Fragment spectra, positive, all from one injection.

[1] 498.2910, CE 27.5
strong (>30%): 67.0550 [C5H7+] 81.0705 [C6H9+] 243.1592 [C13H23O4+] 269.1747 [C15H25O4+]
medium (5-30%): 79.0550 [C6H7+] 91.0549 [C7H7+] 93.0704 [C7H9+] 107.0860 [C8H11+] 133.1015 [C10H13+] 149.1326 [C11H17+] 159.1168 [C12H15+] 177.1274 [C12H17O+] 179.1428 [C12H19O+] 373.1398
Best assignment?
Ion C22H44NO11+, likely [M+NH4]+ of C22H40O11; structure open. Confidence 0.96.

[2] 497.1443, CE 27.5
strong (>30%): 139.0390 [C7H7O3+]
medium (5-30%): 119.0495 [C8H7O+] 123.0443 [C7H7O2+] 147.0440 [C9H7O2+] 175.0391 [C10H7O3+] 207.0653 [C11H11O4+]
weak (<5%): 91.0548 [C7H7+] 111.0444 [C6H7O2+]
Which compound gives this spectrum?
Ion formula probably C26H25O10+. Confidence 0.66.

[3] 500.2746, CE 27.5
strong (>30%): 67.0550 [C5H7+] 81.0706 [C6H9+] 95.0861 [C7H11+] 120.9664 164.0083 [C2H8NNaO4P+] 337.2737 [C21H37O3+] 457.2323 [C21H39NaO7P+] 500.2741 [precursor]
medium (5-30%): 55.0551 [C4H7+] 57.0344 [C3H5O+] 69.0707 [C5H9+] 83.0862 [C6H11+] 109.1015 [C8H13+] 359.2563 [C21H36NaO3+]
Best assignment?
[M+Na]+ of LPE 18:2, C23H44NO7P. Confidence 0.92.

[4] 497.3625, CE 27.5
strong (>30%): 81.0705 [C6H9+] 93.0705 [C7H9+] 95.0861 [C7H11+] 107.0860 [C8H11+] 119.0859 [C9H11+] 121.1015 [C9H13+] 133.1013 [C10H13+] 135.1170 [C10H15+] 161.1326 [C12H17+] 163.1482 [C12H19+] 175.1481 [C13H19+] 187.1483 [C14H19+] 437.3413 [C30H45O2+] 451.3568 [C31H47O2+]
Annotation?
Ion formula C32H49O4+; adduct and structure open. Likely class: Prenol lipids. Confidence 1.00.

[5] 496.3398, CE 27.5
strong (>30%): 86.0970 [C5H12N+] 184.0733 [C5H15NO4P+]
medium (5-30%): 60.0816 [C3H10N+] 125.0000 [C2H6O4P+]
Annotation?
lysophosphatidylcholine; LPC 16:0; C24H50NO7P; [M+H]+.

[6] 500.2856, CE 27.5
strong (>30%): 93.0704 [C7H9+] 107.0860 [C8H11+] 119.0858 [C9H11+] 133.1013 [C10H13+] 147.1168 [C11H15+] 175.1483 [C13H19+] 185.1324 [C14H17+] 203.1431 [C14H19O+] 303.1954 [C19H27O3+]
medium (5-30%): 95.0861 [C7H11+] 105.0703 [C8H9+] 135.1169 [C10H15+] 204.1510 [C14H20O+•] 321.2065 [C19H29O4+]
What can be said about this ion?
Ion C25H42NO9+, likely [M+NH4]+ of C25H38O9; structure open. Confidence 0.94.

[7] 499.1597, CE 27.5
strong (>30%): 151.0753 [C9H11O2+] 231.0652 [C13H11O4+]
medium (5-30%): 91.0546 [C7H7+] 121.0650 [C8H9O+] 123.0443 [C7H7O2+] 139.0753 [C8H11O2+] 149.0596 [C9H9O2+] 160.0519 [C10H8O2+•] 161.0599 [C10H9O2+] 189.0549 [C11H9O3+] 259.0963 [C15H15O4+] 273.1124 [C16H17O4+] 335.0748 395.1486 [C23H23O6+]
What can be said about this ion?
Ion formula probably C26H27O10+. Confidence 0.74.

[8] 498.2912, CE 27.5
strong (>30%): 67.0550 [C5H7+] 81.0706 [C6H9+] 177.1276 [C12H17O+] 243.1595 [C13H23O4+] 269.1747 [C15H25O4+] 313.1180 373.1394
medium (5-30%): 71.0500 [C4H7O+] 91.0548 [C7H7+] 93.0703 [C7H9+] 133.1012 [C10H13+] 139.0390 [C7H7O3+] 159.1170 [C12H15+] 301.2007 [C16H29O5+]
Annotation?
Ion C22H44NO11+, likely [M+NH4]+ of C22H40O11; structure open. Confidence 0.94.

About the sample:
Organism listed for the study: Indigofera bungeana
Acquired on: Q Exactive
Data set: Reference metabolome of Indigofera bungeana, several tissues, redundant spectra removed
